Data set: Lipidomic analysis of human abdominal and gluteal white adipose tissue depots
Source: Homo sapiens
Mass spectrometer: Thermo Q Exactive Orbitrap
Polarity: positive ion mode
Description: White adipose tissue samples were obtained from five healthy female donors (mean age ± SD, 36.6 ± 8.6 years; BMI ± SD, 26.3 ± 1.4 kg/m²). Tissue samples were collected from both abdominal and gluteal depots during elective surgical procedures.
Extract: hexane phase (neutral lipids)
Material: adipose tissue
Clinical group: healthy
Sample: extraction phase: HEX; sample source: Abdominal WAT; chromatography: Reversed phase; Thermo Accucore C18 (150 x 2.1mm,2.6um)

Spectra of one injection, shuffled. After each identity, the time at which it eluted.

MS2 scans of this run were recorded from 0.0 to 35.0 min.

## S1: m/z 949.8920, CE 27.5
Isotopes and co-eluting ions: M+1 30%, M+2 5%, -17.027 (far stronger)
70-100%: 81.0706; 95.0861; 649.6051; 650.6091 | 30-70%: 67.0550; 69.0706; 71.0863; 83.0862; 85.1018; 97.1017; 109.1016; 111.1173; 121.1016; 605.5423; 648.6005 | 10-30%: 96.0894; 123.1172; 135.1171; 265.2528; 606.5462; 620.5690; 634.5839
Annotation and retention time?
The ion is C59H117N2O6+. This ion alone may not settle the call. Estimated probability 0.98. Retention time: 24.07 min.
Peak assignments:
  650.6091 C41H80NO4+
  606.5462 C38H72NO4+
  605.5423 C38H71NO4+•
  265.2528 C18H33O+
  111.1173 C8H15+
  109.1016 C8H13+
  97.1017 C7H13+
  95.0861 C7H11+
  85.1018 C6H13+
  83.0862 C6H11+
  81.0706 C6H9+
  71.0863 C5H11+
  69.0706 C5H9+
  67.0550 C5H7+

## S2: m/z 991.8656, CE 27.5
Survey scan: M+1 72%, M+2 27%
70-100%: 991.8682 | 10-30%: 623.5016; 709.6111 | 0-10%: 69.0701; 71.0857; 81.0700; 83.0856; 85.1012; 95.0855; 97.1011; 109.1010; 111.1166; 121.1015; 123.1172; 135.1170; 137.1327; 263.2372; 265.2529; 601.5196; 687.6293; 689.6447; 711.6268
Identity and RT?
Best ion formula, uncertain: C63H116NaO6+. Retention time: 24.64 min.
Peak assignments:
  991.8682 precursor
  689.6447 C43H86NaO4+
  623.5016 C39H68NaO4+
  265.2529 C18H33O+
  137.1327 C10H17+
  111.1166 C8H15+
  109.1010 C8H13+
  97.1011 C7H13+
  95.0855 C7H11+
  85.1012 C6H13+
  83.0856 C6H11+
  81.0700 C6H9+
  71.0857 C5H11+
  69.0701 C5H9+

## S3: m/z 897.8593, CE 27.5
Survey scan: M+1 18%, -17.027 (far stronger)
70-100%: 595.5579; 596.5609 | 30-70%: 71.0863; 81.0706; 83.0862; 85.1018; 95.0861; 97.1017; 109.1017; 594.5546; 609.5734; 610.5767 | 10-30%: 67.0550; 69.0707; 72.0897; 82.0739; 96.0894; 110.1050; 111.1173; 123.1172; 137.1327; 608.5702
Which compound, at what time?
The ion is C55H113N2O6+. This ion alone may not settle the call. Estimated probability 0.98. Retention time: 24.27 min.
Peak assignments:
  137.1327 C10H17+
  111.1173 C8H15+
  109.1017 C8H13+
  97.1017 C7H13+
  95.0861 C7H11+
  85.1018 C6H13+
  83.0862 C6H11+
  81.0706 C6H9+
  71.0863 C5H11+
  69.0707 C5H9+
  67.0550 C5H7+

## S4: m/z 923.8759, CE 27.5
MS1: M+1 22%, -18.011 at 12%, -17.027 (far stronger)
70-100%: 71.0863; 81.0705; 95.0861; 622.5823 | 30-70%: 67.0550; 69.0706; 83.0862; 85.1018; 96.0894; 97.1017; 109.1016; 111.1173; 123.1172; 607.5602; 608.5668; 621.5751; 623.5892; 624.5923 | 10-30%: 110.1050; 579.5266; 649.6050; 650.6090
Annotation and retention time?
The ion is C57H115N2O6+. This ion alone may not settle the call. Estimated probability 0.98. Retention time: 24.26 min.
Peak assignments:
  650.6090 C41H80NO4+
  111.1173 C8H15+
  109.1016 C8H13+
  97.1017 C7H13+
  95.0861 C7H11+
  85.1018 C6H13+
  83.0862 C6H11+
  81.0705 C6H9+
  71.0863 C5H11+
  69.0706 C5H9+
  67.0550 C5H7+

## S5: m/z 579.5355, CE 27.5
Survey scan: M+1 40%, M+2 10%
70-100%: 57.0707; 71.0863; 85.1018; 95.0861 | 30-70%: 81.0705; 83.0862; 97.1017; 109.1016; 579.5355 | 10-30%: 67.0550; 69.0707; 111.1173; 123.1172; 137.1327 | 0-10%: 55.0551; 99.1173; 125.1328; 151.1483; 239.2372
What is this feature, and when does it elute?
The ion is C37H71O4+. Estimated probability 1.00. Retention time: 24.16 min.
Peak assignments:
  579.5355 precursor
  239.2372 C16H31O+
  151.1483 C11H19+
  137.1327 C10H17+
  125.1328 C9H17+
  111.1173 C8H15+
  109.1016 C8H13+
  99.1173 C7H15+
  97.1017 C7H13+
  95.0861 C7H11+
  85.1018 C6H13+
  83.0862 C6H11+
  81.0705 C6H9+
  71.0863 C5H11+
  69.0707 C5H9+
  67.0550 C5H7+
  57.0707 C4H9+
  55.0551 C4H7+

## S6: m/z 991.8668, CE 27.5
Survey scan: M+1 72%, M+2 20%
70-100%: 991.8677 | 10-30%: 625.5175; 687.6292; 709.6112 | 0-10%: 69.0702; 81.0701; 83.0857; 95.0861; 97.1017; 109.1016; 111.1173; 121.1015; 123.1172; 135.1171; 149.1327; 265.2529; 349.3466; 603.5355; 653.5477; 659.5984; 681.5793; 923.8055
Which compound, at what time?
Best ion formula, uncertain: C63H116NaO6+. Retention time: 24.12 min.
Peak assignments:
  991.8677 precursor
  923.8055 C58H108NaO6+ loss of C5H8
  709.6112 C45H82NaO4+
  687.6292 C43H84NaO4+
  625.5175 C39H70NaO4+
  349.3466 C22H46NaO+
  265.2529 C18H33O+
  149.1327 C11H17+
  111.1173 C8H15+
  109.1016 C8H13+
  97.1017 C7H13+
  95.0861 C7H11+
  83.0857 C6H11+
  81.0701 C6H9+
  69.0702 C5H9+

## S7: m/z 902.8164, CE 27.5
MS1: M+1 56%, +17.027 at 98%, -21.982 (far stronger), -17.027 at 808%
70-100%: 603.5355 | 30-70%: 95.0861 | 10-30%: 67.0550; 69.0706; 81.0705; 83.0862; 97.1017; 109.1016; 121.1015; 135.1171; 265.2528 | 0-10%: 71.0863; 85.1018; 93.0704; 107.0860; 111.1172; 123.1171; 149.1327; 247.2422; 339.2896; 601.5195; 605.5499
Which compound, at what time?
The ion is C55H109NNaO6+. This ion alone may not settle the call. Estimated probability 0.96. Retention time: 24.16 min.
Peak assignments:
  605.5499 C37H74NaO4+
  603.5355 C37H72NaO4+
  601.5195 C37H70NaO4+
  339.2896 C19H40NaO3+
  247.2422 C18H31+
  149.1327 C11H17+
  111.1172 C8H15+
  109.1016 C8H13+
  107.0860 C8H11+
  97.1017 C7H13+
  95.0861 C7H11+
  93.0704 C7H9+
  85.1018 C6H13+
  83.0862 C6H11+
  81.0705 C6H9+
  71.0863 C5H11+
  69.0706 C5H9+
  67.0550 C5H7+

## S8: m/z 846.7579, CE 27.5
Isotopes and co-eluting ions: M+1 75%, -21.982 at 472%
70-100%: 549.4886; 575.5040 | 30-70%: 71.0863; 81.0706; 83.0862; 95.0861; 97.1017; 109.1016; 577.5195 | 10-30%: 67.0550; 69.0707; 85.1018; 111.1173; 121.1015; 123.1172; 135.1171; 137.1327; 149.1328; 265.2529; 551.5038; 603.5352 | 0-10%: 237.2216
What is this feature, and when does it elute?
Best ion formula, uncertain: C53H100NO6+. Retention time: 23.89 min.
Peak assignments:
  575.5040 C37H67O4+
  549.4886 C35H65O4+
  265.2529 C18H33O+
  237.2216 C16H29O+
  149.1328 C11H17+
  137.1327 C10H17+
  111.1173 C8H15+
  109.1016 C8H13+
  97.1017 C7H13+
  95.0861 C7H11+
  85.1018 C6H13+
  83.0862 C6H11+
  81.0706 C6H9+
  71.0863 C5H11+
  69.0707 C5H9+
  67.0550 C5H7+

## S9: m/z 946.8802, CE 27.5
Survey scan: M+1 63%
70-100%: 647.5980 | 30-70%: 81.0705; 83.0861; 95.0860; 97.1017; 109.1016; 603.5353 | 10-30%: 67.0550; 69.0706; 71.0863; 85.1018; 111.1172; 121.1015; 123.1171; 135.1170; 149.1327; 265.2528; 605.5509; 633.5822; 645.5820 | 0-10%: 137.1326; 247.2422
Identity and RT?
triacylglycerol; TG 57:2; C60H112O6; [M+NH4]+. Sum composition; the individual chains are not resolved. Retention time: 24.15 min.
Peak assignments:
  647.5980 C42H79O4+
  605.5509 C39H73O4+
  603.5353 C39H71O4+
  149.1327 C11H17+
  137.1326 C10H17+
  111.1172 C8H15+
  109.1016 C8H13+
  97.1017 C7H13+
  95.0860 C7H11+
  85.1018 C6H13+
  83.0861 C6H11+
  81.0705 C6H9+
  71.0863 C5H11+
  69.0706 C5H9+
  67.0550 C5H7+

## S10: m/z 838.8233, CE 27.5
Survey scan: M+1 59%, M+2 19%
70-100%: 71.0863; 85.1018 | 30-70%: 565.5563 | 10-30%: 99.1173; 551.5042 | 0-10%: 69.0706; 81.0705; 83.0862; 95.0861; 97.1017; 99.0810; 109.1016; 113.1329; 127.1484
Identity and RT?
Best ion formula, uncertain: C53H108NO5+. Retention time: 24.50 min.
Peak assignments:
  565.5563 C37H73O3+
  127.1484 C9H19+
  113.1329 C8H17+
  109.1016 C8H13+
  99.1173 C7H15+
  99.0810 C6H11O+
  97.1017 C7H13+
  95.0861 C7H11+
  85.1018 C6H13+
  83.0862 C6H11+
  81.0705 C6H9+
  71.0863 C5H11+
  69.0706 C5H9+

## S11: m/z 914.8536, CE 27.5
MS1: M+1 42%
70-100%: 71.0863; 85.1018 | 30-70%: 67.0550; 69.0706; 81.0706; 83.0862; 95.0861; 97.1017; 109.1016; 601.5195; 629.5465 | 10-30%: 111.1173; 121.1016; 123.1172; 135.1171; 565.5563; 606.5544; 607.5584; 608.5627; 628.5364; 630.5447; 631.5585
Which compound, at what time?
The ion is C59H112NO5+. This ion alone may not settle the call. Estimated probability 0.98. Retention time: 23.77 min.
Peak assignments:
  631.5585 C40H73NO4+•
  608.5627 C38H74NO4+
  565.5563 C37H73O3+
  111.1173 C8H15+
  109.1016 C8H13+
  97.1017 C7H13+
  95.0861 C7H11+
  85.1018 C6H13+
  83.0862 C6H11+
  81.0706 C6H9+
  71.0863 C5H11+
  69.0706 C5H9+
  67.0550 C5H7+

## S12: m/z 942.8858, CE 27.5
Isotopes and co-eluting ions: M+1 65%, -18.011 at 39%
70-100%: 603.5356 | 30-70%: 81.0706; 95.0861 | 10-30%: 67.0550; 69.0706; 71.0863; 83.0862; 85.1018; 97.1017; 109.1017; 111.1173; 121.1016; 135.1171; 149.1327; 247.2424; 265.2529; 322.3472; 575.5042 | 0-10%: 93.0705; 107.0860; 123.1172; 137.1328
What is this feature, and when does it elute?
The ion is C61H116NO5+. This ion alone may not settle the call. Estimated probability 0.96. Retention time: 24.32 min.
Peak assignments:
  603.5356 C39H71O4+
  575.5042 C37H67O4+
  322.3472 C22H44N+
  265.2529 C18H33O+
  247.2424 C18H31+
  149.1327 C11H17+
  137.1328 C10H17+
  111.1173 C8H15+
  109.1017 C8H13+
  107.0860 C8H11+
  97.1017 C7H13+
  95.0861 C7H11+
  93.0705 C7H9+
  85.1018 C6H13+
  83.0862 C6H11+
  81.0706 C6H9+
  71.0863 C5H11+
  69.0706 C5H9+
  67.0550 C5H7+

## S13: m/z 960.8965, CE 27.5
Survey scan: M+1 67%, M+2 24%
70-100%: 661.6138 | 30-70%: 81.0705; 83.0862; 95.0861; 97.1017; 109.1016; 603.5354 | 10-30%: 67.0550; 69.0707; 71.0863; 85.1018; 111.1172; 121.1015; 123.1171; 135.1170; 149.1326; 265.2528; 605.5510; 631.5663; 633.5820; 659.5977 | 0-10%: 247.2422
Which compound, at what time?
Lipid: TG 58:2 (C61H114O6, [M+NH4]+). Retention time: 24.45 min.
Peak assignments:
  661.6138 C43H81O4+
  605.5510 C39H73O4+
  603.5354 C39H71O4+
  247.2422 C18H31+
  149.1326 C11H17+
  111.1172 C8H15+
  109.1016 C8H13+
  97.1017 C7H13+
  95.0861 C7H11+
  85.1018 C6H13+
  83.0862 C6H11+
  81.0705 C6H9+
  71.0863 C5H11+
  69.0707 C5H9+
  67.0550 C5H7+

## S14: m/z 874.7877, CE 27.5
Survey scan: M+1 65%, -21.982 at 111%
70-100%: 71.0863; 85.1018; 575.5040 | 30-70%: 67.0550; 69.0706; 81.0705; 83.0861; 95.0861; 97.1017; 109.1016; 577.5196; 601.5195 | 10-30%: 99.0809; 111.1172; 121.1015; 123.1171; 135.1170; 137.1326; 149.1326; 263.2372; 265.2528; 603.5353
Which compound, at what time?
Best ion formula, uncertain: C55H104NO6+. Retention time: 24.02 min.
Peak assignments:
  603.5353 C39H71O4+
  577.5196 C37H69O4+
  575.5040 C37H67O4+
  263.2372 C18H31O+
  149.1326 C11H17+
  137.1326 C10H17+
  111.1172 C8H15+
  109.1016 C8H13+
  99.0809 C6H11O+
  97.1017 C7H13+
  95.0861 C7H11+
  85.1018 C6H13+
  83.0861 C6H11+
  81.0705 C6H9+
  71.0863 C5H11+
  69.0706 C5H9+
  67.0550 C5H7+

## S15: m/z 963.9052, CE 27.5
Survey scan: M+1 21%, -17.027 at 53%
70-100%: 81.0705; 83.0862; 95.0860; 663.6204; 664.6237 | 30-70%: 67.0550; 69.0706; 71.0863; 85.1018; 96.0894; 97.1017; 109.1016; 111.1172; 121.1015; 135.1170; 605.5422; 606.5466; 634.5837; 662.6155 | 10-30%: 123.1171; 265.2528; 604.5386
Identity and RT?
The ion is C60H119N2O6+. This ion alone may not settle the call. Estimated probability 0.97. Retention time: 24.46 min.
Peak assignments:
  606.5466 C38H72NO4+
  605.5422 C38H71NO4+•
  111.1172 C8H15+
  109.1016 C8H13+
  97.1017 C7H13+
  95.0860 C7H11+
  85.1018 C6H13+
  83.0862 C6H11+
  81.0705 C6H9+
  71.0863 C5H11+
  69.0706 C5H9+
  67.0550 C5H7+

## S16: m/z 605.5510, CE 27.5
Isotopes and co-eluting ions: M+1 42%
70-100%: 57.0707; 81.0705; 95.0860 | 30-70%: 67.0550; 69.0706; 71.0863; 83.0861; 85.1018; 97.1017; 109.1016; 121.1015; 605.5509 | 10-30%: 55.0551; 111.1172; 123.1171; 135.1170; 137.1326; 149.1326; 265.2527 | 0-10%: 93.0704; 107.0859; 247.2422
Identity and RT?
The ion is C39H73O4+. Class: Glycerolipids. Estimated probability 1.00. Retention time: 23.80 min.
Peak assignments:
  605.5509 precursor
  247.2422 C18H31+
  149.1326 C11H17+
  137.1326 C10H17+
  111.1172 C8H15+
  109.1016 C8H13+
  107.0859 C8H11+
  97.1017 C7H13+
  95.0860 C7H11+
  93.0704 C7H9+
  85.1018 C6H13+
  83.0861 C6H11+
  81.0705 C6H9+
  71.0863 C5H11+
  69.0706 C5H9+
  67.0550 C5H7+
  57.0707 C4H9+
  55.0551 C4H7+

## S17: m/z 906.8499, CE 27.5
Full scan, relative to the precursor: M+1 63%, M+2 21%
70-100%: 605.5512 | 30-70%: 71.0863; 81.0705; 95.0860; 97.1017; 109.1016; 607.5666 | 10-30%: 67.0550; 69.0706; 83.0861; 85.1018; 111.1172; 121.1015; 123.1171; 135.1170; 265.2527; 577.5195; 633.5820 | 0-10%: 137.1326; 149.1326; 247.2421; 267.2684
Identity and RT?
[M+NH4]+ of TG 54:1, C57H108O6 (rule-based lipid annotation). Retention time: 23.79 min.
Peak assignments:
  607.5666 C39H75O4+
  605.5512 C39H73O4+
  149.1326 C11H17+
  137.1326 C10H17+
  111.1172 C8H15+
  109.1016 C8H13+
  97.1017 C7H13+
  95.0860 C7H11+
  85.1018 C6H13+
  83.0861 C6H11+
  81.0705 C6H9+
  71.0863 C5H11+
  69.0706 C5H9+
  67.0550 C5H7+

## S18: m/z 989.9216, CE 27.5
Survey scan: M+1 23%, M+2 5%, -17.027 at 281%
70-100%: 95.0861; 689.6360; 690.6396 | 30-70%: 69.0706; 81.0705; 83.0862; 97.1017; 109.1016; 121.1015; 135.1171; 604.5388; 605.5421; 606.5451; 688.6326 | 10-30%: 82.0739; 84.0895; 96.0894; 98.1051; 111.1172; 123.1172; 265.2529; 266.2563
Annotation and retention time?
The ion is C62H121N2O6+. This ion alone may not settle the call. Estimated probability 0.97. Retention time: 24.12 min.
Peak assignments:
  689.6360 C44H83NO4+•
  605.5421 C38H71NO4+•
  265.2529 C18H33O+
  111.1172 C8H15+
  109.1016 C8H13+
  97.1017 C7H13+
  95.0861 C7H11+
  83.0862 C6H11+
  81.0705 C6H9+
  69.0706 C5H9+

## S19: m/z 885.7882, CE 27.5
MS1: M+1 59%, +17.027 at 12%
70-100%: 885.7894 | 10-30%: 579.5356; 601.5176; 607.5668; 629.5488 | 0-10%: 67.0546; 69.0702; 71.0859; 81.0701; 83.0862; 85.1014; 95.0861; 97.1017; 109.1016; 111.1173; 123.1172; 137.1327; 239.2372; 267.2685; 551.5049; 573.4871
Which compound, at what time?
Likely formula C55H106O6 ([M+Na]+, ion C55H106NaO6+). Estimated probability 0.93. Retention time: 24.19 min.
Peak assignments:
  885.7894 precursor
  629.5488 C39H74NaO4+
  601.5176 C37H70NaO4+
  573.4871 C35H66NaO4+
  267.2685 C18H35O+
  239.2372 C16H31O+
  137.1327 C10H17+
  111.1173 C8H15+
  109.1016 C8H13+
  97.1017 C7H13+
  95.0861 C7H11+
  85.1014 C6H13+
  83.0862 C6H11+
  81.0701 C6H9+
  71.0859 C5H11+
  69.0702 C5H9+
  67.0546 C5H7+
